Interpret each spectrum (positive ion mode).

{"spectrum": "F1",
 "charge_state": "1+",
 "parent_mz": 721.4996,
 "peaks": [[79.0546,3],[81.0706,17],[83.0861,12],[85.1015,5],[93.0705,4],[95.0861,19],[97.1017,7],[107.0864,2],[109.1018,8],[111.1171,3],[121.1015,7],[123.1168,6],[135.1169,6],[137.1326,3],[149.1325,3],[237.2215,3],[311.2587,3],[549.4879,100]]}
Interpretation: Likely formula C38H73O10P ([M+H]+, ion C38H74O10P+). Elutes at 6.6 min.

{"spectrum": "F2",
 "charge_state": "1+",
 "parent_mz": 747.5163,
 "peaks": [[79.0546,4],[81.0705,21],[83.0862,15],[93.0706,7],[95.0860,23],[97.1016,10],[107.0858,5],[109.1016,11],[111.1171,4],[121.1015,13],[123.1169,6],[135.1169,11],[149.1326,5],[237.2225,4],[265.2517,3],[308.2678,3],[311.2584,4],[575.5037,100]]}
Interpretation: Best ion formula, uncertain: C40H76O10P+. Elutes at 6.5 min.

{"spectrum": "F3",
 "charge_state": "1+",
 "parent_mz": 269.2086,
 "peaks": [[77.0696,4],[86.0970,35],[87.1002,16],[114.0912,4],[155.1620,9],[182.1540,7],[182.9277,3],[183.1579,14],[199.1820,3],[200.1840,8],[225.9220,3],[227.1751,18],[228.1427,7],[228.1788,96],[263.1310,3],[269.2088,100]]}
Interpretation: Unassigned. Elutes at 6.6 min.

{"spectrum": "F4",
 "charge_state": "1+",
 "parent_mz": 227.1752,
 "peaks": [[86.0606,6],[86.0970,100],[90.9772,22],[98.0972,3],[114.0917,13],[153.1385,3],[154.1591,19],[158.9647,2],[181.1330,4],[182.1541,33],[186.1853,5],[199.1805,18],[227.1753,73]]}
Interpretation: Ion formula C12H23N2O2+; adduct and structure open. Likely class: Carboxylic acids and derivatives. Elutes at 6.4 min.

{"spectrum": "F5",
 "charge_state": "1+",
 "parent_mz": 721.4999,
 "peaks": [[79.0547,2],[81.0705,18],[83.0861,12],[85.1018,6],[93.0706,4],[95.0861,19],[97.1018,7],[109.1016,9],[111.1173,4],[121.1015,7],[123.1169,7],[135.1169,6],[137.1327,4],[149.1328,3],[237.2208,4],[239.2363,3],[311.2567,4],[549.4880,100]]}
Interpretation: Likely formula C38H73O10P ([M+H]+, ion C38H74O10P+). Likely class: Glycerophospholipids. Elutes at 6.5 min.

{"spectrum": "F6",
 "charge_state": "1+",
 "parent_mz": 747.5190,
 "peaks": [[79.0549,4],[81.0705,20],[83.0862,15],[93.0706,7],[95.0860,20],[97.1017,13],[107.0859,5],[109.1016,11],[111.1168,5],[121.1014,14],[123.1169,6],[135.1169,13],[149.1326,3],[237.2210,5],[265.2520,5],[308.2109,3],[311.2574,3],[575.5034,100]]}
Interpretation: Best ion formula, uncertain: C40H76O10P+. Elutes at 6.3 min.

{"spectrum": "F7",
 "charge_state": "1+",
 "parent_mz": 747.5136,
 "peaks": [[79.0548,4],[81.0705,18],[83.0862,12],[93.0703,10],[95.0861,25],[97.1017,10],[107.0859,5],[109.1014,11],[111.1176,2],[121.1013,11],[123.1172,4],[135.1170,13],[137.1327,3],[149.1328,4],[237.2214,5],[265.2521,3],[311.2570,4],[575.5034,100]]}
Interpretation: Fragment formulas: 575.5034 C37H67O4+, 135.1170 C10H15+, 95.0861 C7H11+, 81.0705 C6H9+. Best ion formula, uncertain: C40H76O10P+. Elutes at 6.6 min.

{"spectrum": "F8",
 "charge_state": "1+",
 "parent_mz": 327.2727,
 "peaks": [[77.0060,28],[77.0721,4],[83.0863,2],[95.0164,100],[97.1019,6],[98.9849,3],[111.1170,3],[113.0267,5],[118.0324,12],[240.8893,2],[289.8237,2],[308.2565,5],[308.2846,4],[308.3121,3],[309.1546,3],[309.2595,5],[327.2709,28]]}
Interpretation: Unassigned. Elutes at 6.6 min.

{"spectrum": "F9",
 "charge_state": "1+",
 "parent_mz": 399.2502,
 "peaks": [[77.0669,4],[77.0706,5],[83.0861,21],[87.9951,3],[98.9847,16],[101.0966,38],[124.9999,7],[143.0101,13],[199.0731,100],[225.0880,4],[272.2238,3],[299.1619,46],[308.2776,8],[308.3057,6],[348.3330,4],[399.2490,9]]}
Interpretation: Level 2: Tri(butoxyethyl)phosphate | C18H39O7P | [M+H]+ | CCCCOCCOP(=O)(OCCOCCCC)OCCOCCCC. Compound class: Organic acids and derivatives > Organic phosphoric acids and derivatives. Elutes at 6.6 min.

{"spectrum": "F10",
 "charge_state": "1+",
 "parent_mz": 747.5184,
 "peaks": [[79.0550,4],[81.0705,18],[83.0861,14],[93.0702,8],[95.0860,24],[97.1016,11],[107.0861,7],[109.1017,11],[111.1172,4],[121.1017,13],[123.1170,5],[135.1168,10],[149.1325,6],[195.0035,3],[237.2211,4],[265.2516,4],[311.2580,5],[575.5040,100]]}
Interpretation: Best ion formula, uncertain: C40H76O10P+. Elutes at 6.5 min.

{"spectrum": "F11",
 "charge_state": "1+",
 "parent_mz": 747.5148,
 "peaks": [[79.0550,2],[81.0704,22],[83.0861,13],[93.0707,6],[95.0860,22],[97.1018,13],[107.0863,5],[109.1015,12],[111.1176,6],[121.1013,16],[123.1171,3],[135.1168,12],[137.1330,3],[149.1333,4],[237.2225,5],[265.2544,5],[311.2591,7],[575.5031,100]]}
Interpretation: Fragment formulas: 575.5031 C37H67O4+, 95.0860 C7H11+, 81.0704 C6H9+. Best ion formula, uncertain: C40H76O10P+. Elutes at 6.3 min.

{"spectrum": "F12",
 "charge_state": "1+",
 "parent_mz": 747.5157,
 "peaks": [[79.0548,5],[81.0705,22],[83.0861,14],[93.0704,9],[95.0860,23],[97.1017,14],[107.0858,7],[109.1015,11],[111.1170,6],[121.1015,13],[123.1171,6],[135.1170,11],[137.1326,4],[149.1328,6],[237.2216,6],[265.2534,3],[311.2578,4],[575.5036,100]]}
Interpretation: Best ion formula, uncertain: C40H76O10P+. Elutes at 6.4 min.

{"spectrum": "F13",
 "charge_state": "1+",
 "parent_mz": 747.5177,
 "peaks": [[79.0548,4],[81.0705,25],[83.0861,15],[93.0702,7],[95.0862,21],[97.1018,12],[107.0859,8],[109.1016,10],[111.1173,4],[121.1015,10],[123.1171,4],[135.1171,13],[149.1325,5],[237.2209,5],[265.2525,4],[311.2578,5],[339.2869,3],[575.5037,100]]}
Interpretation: Fragments: 575.5037 C37H67O4+, 95.0862 C7H11+, 81.0705 C6H9+. Best ion formula, uncertain: C40H76O10P+. Elutes at 6.6 min.

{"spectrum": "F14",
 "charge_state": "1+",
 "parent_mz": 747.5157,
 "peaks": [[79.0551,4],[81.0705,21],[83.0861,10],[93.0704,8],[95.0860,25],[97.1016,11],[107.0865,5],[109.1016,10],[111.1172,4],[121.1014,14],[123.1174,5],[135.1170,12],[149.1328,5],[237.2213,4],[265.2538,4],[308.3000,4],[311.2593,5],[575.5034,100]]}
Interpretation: Best ion formula, uncertain: C40H76O10P+. Elutes at 6.3 min.

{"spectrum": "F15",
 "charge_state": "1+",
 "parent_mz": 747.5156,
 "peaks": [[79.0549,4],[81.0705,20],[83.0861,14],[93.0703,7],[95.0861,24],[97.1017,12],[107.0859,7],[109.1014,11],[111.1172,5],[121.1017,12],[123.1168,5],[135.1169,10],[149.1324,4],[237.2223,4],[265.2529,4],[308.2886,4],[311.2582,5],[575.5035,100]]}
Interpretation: Best ion formula, uncertain: C40H76O10P+. Elutes at 6.6 min.

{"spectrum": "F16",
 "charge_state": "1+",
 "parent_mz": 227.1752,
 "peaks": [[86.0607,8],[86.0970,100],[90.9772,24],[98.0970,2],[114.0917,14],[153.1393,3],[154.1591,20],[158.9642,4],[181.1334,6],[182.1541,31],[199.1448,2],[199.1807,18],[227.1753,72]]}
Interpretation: Ion formula C12H23N2O2+; adduct and structure open. Likely class: Carboxylic acids and derivatives. Elutes at 6.5 min.

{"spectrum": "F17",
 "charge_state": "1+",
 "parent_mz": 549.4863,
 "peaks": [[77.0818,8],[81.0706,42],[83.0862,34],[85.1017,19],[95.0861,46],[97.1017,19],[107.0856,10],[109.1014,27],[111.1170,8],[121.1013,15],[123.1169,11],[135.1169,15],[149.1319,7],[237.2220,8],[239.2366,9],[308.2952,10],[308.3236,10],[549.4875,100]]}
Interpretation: Fragment formulas: 109.1014 C8H13+, 95.0861 C7H11+, 83.0862 C6H11+, 81.0706 C6H9+. Likely formula C35H66O5 ([M+H-H2O]+, ion C35H65O4+). Elutes at 6.3 min.

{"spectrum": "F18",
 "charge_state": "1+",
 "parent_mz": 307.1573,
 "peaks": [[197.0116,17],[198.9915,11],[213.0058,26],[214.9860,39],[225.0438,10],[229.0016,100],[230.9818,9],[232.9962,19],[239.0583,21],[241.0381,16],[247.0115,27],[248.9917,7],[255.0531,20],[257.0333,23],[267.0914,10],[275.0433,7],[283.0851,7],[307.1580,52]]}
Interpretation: No annotation. Elutes at 6.7 min.

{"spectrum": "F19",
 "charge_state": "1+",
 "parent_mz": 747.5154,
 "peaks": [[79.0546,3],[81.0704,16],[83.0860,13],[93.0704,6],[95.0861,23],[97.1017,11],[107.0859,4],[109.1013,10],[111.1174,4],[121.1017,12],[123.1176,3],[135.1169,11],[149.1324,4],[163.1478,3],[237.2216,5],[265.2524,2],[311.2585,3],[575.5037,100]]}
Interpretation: Fragment formulas: 575.5037 C37H67O4+, 95.0861 C7H11+. Best ion formula, uncertain: C40H76O10P+. Elutes at 6.6 min.

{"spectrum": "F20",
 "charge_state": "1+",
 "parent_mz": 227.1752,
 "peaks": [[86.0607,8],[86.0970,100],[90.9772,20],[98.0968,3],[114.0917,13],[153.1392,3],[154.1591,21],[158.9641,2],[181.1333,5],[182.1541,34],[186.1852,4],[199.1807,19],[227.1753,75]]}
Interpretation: Fragment formulas: 182.1541 C11H20NO+, 86.0970 C5H12N+. Ion formula C12H23N2O2+; adduct and structure open. Likely class: Carboxylic acids and derivatives. Elutes at 6.3 min.

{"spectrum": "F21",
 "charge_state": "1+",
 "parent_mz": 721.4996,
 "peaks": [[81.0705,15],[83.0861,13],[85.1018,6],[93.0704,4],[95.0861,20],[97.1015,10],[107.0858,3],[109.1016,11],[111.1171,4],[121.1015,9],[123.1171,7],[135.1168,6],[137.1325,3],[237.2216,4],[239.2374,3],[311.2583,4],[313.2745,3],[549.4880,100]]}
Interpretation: Likely formula C38H73O10P ([M+H]+, ion C38H74O10P+). Likely class: Glycerophospholipids. Elutes at 6.5 min.

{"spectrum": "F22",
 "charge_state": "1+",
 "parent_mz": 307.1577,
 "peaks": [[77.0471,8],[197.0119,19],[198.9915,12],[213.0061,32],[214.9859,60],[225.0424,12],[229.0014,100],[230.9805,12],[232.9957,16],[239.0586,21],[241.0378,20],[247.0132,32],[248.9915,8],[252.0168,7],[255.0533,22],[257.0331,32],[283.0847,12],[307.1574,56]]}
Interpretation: Unassigned. Elutes at 6.6 min.

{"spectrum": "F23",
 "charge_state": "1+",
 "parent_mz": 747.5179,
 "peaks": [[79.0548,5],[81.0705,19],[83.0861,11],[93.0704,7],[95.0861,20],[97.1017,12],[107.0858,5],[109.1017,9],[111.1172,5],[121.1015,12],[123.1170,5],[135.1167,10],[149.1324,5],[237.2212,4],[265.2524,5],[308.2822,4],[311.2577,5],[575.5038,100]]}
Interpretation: Likely formula C40H75O10P ([M+H]+, ion C40H76O10P+). Elutes at 6.2 min.

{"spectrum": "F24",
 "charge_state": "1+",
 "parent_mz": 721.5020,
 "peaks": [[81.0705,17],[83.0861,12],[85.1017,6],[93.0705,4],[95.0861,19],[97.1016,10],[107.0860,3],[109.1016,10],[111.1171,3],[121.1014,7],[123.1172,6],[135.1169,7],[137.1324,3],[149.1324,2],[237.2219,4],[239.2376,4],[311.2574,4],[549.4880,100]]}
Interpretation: Likely formula C38H73O10P ([M+H]+, ion C38H74O10P+). Likely class: Glycerophospholipids. Elutes at 6.4 min.

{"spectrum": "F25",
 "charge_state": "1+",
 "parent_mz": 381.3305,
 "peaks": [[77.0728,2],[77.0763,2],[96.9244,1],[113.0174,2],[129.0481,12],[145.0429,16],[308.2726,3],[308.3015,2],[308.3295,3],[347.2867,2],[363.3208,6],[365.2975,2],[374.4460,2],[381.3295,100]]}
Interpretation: No annotation. Elutes at 6.3 min.

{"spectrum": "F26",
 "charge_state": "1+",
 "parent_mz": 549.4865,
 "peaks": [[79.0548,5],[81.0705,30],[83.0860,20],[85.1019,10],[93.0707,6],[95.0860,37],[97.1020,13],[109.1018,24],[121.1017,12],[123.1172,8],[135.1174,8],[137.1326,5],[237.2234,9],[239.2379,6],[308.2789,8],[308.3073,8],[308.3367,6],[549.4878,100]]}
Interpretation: Assigned ions: 109.1018 C8H13+, 95.0860 C7H11+, 83.0860 C6H11+, 81.0705 C6H9+. Ion formula C35H65O4+; adduct and structure open. Likely class: Glycerolipids. Elutes at 6.5 min.

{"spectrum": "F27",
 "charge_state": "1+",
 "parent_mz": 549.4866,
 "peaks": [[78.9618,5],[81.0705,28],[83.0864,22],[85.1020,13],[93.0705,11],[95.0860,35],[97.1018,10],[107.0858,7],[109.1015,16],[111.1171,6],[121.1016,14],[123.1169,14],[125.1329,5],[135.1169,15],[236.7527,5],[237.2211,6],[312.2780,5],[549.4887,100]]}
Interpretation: Likely formula C35H66O5 ([M+H-H2O]+, ion C35H65O4+). Likely class: Glycerolipids. Elutes at 6.6 min.

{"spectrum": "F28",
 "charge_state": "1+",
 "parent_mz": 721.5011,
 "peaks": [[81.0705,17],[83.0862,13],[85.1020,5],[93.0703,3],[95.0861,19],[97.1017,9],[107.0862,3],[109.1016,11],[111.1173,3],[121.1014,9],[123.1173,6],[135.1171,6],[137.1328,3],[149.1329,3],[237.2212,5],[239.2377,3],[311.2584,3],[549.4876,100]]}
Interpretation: Likely formula C38H73O10P ([M+H]+, ion C38H74O10P+). Likely class: Glycerophospholipids. Elutes at 6.3 min.

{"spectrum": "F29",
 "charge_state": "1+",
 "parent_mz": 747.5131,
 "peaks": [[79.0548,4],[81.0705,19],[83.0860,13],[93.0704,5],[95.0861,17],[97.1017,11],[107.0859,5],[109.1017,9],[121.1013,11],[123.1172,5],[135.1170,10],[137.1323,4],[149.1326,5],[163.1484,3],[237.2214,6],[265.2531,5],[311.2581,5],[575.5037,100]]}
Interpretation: Main product ions: 575.5037 C37H67O4+, 81.0705 C6H9+. Best ion formula, uncertain: C40H76O10P+. Elutes at 6.4 min.

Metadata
MS platform: Q Exactive
Run type: blank
Study: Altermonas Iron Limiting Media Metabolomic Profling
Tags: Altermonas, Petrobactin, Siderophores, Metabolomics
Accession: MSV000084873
